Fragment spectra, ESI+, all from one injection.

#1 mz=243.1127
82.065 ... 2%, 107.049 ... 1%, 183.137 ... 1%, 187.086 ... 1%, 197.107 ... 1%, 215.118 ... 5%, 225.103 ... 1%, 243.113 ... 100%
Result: Ion formula C14H15N2O2+; adduct and structure open. Estimated probability 1.00. tR 2.6 min.
Peak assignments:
- 243.113: C14H15N2O2+ precursor
- 225.103: C14H13N2O+ (loss of H2O)
- 215.118: C13H15N2O+ (loss of CO)
- 197.107: C13H13N2+ (loss of CH2O2)
- 187.086: C11H11N2O+ (loss of C3H4O)
- 107.049: C7H7O+
- 82.065: C5H8N+

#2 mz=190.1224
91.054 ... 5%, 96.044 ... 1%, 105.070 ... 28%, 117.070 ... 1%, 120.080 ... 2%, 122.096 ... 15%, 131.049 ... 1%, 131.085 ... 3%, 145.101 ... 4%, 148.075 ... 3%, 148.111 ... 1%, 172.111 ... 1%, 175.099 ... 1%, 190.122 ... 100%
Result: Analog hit: C3 1 N-Acyl 2-phenylethylamine | C=CC(=O)NCCc1ccccc1 | [M+H]+ | delta +14.0157 | +CH2. Formula C12H15NO, [M+H]+. Probably one more CH2 (methylated form or homolog); the site is not known. Treat the relationship as a lead only. tR 3.1 min.
Peak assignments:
- 190.122: C12H16NO+ precursor
- 172.111: C12H14N+ (loss of H2O)
- 148.111: C10H14N+ (loss of C2H2O)
- 148.075: C9H10NO+ (loss of C3H6)
- 145.101: C11H13+ (loss of CH3NO)
- 131.085: C10H11+ (loss of C2H5NO)
- 131.049: C9H7O+ (loss of C3H9N)
- 122.096: C8H12N+ (loss of C4H4O)
- 120.080: C8H10N+ (loss of C4H6O)
- 117.070: C9H9+ (loss of C3H7NO)
- 105.070: C8H9+ (loss of C4H7NO)
- 91.054: C7H7+ (loss of C5H9NO)

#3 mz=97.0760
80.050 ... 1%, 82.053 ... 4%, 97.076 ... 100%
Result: Ion formula C5H9N2+; adduct and structure open. Estimated probability 1.00. tR 0.4 min.
Peak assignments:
- 97.076: C5H9N2+ precursor
- 80.050: C5H6N+ (loss of NH3)

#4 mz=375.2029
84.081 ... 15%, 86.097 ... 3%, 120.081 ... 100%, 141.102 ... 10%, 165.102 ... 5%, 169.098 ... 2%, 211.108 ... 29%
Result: Best ion formula, uncertain: C19H27N4O4+. Estimated probability 0.66. tR 2.6 min.
Peak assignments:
- 211.108: C10H15N2O3+
- 165.102: C9H13N2O+
- 141.102: C7H13N2O+
- 120.081: C8H10N+
- 84.081: C5H10N+
Chance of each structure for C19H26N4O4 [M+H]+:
- CC(C)CC1NC(=O)C(CC(=O)NC(Cc2ccccc2)C(N)=O)NC1=O (in silico), p=13%
- other, p=87%

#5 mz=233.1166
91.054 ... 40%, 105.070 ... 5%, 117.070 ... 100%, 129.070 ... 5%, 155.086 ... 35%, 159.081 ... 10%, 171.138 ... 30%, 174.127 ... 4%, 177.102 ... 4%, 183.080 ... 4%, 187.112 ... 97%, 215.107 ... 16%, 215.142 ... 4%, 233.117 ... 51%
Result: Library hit: Dihydrokavain; C14H16O3; [M+H]+; COC1=CC(=O)OC(CCc2ccccc2)C1. No standard was run, so an isomer is possible. tR 3.9 min.
Peak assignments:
- 233.117: C14H17O3+ precursor
- 215.107: C14H15O2+ (loss of H2O)
- 187.112: C13H15O+ (loss of CH2O2)
- 183.080: C13H11O+ (loss of CH6O2)
- 159.081: C11H11O+ (loss of C3H6O2)
- 155.086: C12H11+ (loss of C2H6O3)
- 129.070: C10H9+
- 117.070: C9H9+
- 105.070: C8H9+
- 91.054: C7H7+ benzyl/tropylium

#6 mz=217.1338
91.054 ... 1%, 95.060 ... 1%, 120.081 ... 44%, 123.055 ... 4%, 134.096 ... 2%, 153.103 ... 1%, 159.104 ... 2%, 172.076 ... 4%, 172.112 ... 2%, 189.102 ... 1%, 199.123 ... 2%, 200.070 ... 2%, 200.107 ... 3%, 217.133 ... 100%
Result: Ion formula C13H17N2O+; adduct and structure open. Estimated probability 0.99. tR 1.9 min.
Peak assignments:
- 217.133: C13H17N2O+ precursor
- 200.107: C13H14NO+ (loss of NH3)
- 199.123: C13H15N2+ (loss of H2O)
- 172.076: C11H10NO+ (loss of C2H7N)
- 134.096: C9H12N+ (loss of C4H5NO)
- 123.055: C6H7N2O+ (loss of C7H10)
- 120.081: C8H10N+ (loss of C5H7NO)

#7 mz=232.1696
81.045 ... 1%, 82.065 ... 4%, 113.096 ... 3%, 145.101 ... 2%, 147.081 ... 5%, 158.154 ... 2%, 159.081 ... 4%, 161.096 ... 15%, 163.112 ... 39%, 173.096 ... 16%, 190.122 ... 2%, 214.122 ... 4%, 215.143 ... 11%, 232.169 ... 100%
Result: Ion formula C15H22NO+; adduct and structure open. Estimated probability 0.95. tR 3.1 min.
Peak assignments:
- 232.169: C15H22NO+ precursor
- 215.143: C15H19O+ (loss of NH3)
- 190.122: C12H16NO+ (loss of C3H6)
- 173.096: C12H13O+ (loss of C3H9N)
- 163.112: C11H15O+ (loss of C4H7N)
- 161.096: C11H13O+ (loss of C4H9N)
- 159.081: C11H11O+ (loss of C4H11N)
- 147.081: C10H11O+ (loss of C5H11N)
- 145.101: C11H13+ (loss of C4H9NO)
- 113.096: C7H13O+
- 82.065: C5H8N+

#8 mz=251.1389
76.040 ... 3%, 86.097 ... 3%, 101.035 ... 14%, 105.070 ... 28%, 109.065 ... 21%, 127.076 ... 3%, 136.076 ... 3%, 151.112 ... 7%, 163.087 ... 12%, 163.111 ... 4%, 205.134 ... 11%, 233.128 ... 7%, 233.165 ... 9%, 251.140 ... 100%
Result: Ion formula C13H19N2O3+; adduct and structure open. Estimated probability 0.98. tR 2.5 min.
Peak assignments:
- 251.140: C13H19N2O3+ precursor
- 233.128: C13H17N2O2+ (loss of H2O)
- 205.134: C12H17N2O+ (loss of CH2O2)
- 163.111: C11H15O+ (loss of C2H4N2O2)
- 163.087: C9H11N2O+ (loss of C4H8O2)
- 151.112: C10H15O+
- 136.076: C8H10NO+
- 127.076: C7H11O2+
- 109.065: C7H9O+
- 105.070: C8H9+
- 101.035: C3H5N2O2+
- 86.097: C5H12N+
- 76.040: C2H6NO2+

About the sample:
Sample origin: Homo sapiens
Acquired on: Q Exactive
Method: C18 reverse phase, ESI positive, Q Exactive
Material: tooth powder
Clinical group: no disease reported
Extract: methanol-water (1:1)
Project: phase2 1000 teeth
Accession: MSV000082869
